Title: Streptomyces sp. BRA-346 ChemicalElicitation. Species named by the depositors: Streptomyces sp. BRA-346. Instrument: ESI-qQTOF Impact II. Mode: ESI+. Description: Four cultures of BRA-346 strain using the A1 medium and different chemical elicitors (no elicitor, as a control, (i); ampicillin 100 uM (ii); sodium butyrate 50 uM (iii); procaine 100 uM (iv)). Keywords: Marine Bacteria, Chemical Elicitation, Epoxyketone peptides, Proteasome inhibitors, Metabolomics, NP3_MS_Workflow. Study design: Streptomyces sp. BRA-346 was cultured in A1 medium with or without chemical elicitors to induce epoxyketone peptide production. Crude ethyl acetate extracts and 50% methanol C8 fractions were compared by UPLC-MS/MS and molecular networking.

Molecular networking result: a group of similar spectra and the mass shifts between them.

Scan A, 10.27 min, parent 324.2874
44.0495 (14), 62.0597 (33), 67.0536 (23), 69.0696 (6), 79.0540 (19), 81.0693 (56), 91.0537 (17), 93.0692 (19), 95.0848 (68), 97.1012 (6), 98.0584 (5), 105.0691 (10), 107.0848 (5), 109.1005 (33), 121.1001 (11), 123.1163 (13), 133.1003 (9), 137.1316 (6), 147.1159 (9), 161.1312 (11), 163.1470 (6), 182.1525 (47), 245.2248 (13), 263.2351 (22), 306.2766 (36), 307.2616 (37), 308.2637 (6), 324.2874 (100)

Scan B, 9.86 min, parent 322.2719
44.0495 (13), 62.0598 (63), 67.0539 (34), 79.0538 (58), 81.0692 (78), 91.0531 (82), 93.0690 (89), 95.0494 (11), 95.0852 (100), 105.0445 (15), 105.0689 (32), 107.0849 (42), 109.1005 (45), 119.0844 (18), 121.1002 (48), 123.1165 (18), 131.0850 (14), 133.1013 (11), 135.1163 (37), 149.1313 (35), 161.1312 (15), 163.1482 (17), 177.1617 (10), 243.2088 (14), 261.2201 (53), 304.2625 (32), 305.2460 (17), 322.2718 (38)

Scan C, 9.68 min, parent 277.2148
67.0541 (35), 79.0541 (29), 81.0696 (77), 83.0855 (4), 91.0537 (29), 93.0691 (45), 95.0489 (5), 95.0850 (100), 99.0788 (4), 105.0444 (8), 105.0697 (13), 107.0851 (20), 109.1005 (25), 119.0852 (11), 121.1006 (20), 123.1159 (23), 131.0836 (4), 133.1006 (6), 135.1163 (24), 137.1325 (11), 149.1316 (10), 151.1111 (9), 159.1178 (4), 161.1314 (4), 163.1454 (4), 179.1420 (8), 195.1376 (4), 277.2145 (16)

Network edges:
A vs B: delta m/z 2.0154, +H2
B vs C: delta m/z 45.0572, +C2H7N

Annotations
A: Main product ions: 307.2616 C20H35O2+, 306.2766 C20H36NO+, 182.1525 C11H20NO+, 109.1005 C8H13+, 95.0848 C7H11+, 81.0693 C6H9+. NAE 18:2, C20H37NO2, [M+H]+; N-acylethanolamine by its class-specific fragments. Double-bond position and branching are not determined.
B: Fragments are those of a N-acylethanolamine. Mass fits NAE 18:3, C20H35NO2, as [M+H]+.
C: Ion formula C18H29O2+; adduct and structure open. Class: Fatty Acyls.
